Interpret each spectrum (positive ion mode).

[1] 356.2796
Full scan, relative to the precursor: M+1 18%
HIGH, >20%: 356.2795 [C20H38NO4+ (precursor)] | LOW, <5%: 297.0323 / 203.0863 / 198.0525 / 140.1433 [C9H18N+] / 123.1168 [C9H15+] / 58.0651 [C3H8N+]
What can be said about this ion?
Composition C20H38NO4+; not identified further. Eluted at 114 s. Energy setting: 23.

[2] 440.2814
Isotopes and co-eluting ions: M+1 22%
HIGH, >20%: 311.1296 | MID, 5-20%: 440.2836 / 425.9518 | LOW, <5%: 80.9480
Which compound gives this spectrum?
Unassigned. Eluted at 119 s. Energy setting: 23.

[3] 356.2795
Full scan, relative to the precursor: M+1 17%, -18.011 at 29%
HIGH, >20%: 356.2795 [C20H38NO4+ (precursor)] | LOW, <5%: 342.6806 / 295.9241 / 286.0080 / 285.0090 / 140.1432 [C9H18N+] / 123.1171 [C9H15+] / 111.8680 / 73.0467 / 58.0651 [C3H8N+]
What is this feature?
Ion C20H38NO4+, likely [M+H]+ of C20H37NO4; structure open. Class: Fatty Acyls. Eluted at 125 s. Energy setting: 23.

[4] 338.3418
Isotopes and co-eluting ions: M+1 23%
HIGH, >20%: 338.3417 [C22H44NO+ (precursor)] | MID, 5-20%: 321.3153 [C22H41O+] / 303.3050 [C22H39+] / 62.9817 | LOW, <5%: 335.8356 / 256.2438 / 223.9535 / 180.9009 / 151.8595 / 150.8219 / 149.1324 [C11H17+] / 113.9414 / 97.1014 [C7H13+] / 83.0856 [C6H11+]
What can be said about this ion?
Composition C22H44NO+; not identified further. Eluted at 128 s. Energy setting: 23.

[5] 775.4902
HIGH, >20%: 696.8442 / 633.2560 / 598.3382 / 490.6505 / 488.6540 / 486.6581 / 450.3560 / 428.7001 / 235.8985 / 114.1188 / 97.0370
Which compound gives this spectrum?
No annotation. Eluted at 98 s. Energy setting: 23.

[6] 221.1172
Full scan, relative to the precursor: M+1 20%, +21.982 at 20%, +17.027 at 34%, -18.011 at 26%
HIGH, >20%: 221.1172 [C13H17O3+ (precursor)] | LOW, <5%: 203.1439 / 203.1065 [C13H15O2+] / 161.0962 [C11H13O+] / 160.8591 / 151.1117 [C10H15O+] / 137.0959 [C9H13O+] / 121.9844 / 66.8803 / 60.8938 / 50.9204
What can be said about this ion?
Composition C13H17O3+; not identified further. Eluted at 126 s. Energy setting: 23.

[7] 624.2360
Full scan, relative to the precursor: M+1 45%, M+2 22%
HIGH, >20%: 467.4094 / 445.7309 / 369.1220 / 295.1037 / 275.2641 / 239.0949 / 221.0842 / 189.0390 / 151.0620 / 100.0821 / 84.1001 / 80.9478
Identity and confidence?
No annotation. Eluted at 132 s. Energy setting: 23.

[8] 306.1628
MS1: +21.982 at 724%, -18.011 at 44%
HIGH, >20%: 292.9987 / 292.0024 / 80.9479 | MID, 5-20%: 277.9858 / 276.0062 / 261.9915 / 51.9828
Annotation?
Unknown. Eluted at 121 s. Energy setting: 23.

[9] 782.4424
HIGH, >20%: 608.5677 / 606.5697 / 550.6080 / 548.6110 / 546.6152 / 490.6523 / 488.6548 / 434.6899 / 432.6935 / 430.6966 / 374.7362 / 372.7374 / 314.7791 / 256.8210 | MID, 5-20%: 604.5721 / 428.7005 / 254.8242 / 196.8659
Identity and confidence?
Not annotated. Eluted at 108 s. Energy setting: 23.

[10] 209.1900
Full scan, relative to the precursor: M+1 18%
HIGH, >20%: 209.1899 [C14H25O+ (precursor)] | LOW, <5%: 191.1798 [C14H23+] / 167.1432 [C11H19O+] / 153.1274 [C10H17O+] / 151.1481 [C11H19+] / 139.1118 [C9H15O+] / 135.1169 [C10H15+] / 135.0805 / 125.0961 [C8H13O+] / 121.1013 [C9H13+] / 109.1012 [C8H13+] / 95.0855 [C7H11+] / 83.0856 [C6H11+]
Annotation?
Composition C14H25O+; not identified further. Eluted at 125 s. Energy setting: 23.
Structure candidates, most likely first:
- 2,4,7,9-Tetramethyl-5-decyne-4,7-diol, CC(C)CC(C)(O)C#CC(C)(O)CC(C)C as [M+H-H2O]+ 0.30
- 1,3a,7,7,7a-pentamethyl-3,4,5,6-tetrahydro-1H-inden-2-one, CC1C(=O)CC2(C)CCCC(C)(C)C12C as [M+H]+ 0.06
- 2-hexyl-4,4-dimethylcyclohex-2-en-1-one, CCCCCCC1=CC(C)(C)CCC1=O as [M+H]+ 0.03
- 3-hexyl-5,5-dimethylcyclohex-2-en-1-one, CCCCCCC1=CC(=O)CC(C)(C)C1 as [M+H]+ 0.03
- none of these 0.58

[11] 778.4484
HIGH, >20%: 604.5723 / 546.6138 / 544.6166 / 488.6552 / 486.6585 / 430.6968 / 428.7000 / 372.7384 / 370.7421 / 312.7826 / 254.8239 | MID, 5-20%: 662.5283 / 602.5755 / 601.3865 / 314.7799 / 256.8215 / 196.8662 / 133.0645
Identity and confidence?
Not annotated. Eluted at 99 s. Energy setting: 23.

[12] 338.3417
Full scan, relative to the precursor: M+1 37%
HIGH, >20%: 338.3418 [C22H44NO+ (precursor)] | MID, 5-20%: 321.3155 [C22H41O+] / 303.3045 [C22H39+] / 62.9817 | LOW, <5%: 319.9433 / 306.9243 / 305.9270 / 250.0587 / 177.0623 / 149.1322 [C11H17+] / 97.1012 [C7H13+] / 68.9090
Best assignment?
Composition C22H44NO+; not identified further. Eluted at 117 s. Energy setting: 23.

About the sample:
Organism or sample type: Homo sapiens
Instrument: Thermo Orbitrap Exploris 240
Material: cultured fibroblast cells
Strain: HFF-hTERT fibroblasts
Treatment: HCMV infection (TB40/E-GFP)
Time: 72 hours post infection
Sample: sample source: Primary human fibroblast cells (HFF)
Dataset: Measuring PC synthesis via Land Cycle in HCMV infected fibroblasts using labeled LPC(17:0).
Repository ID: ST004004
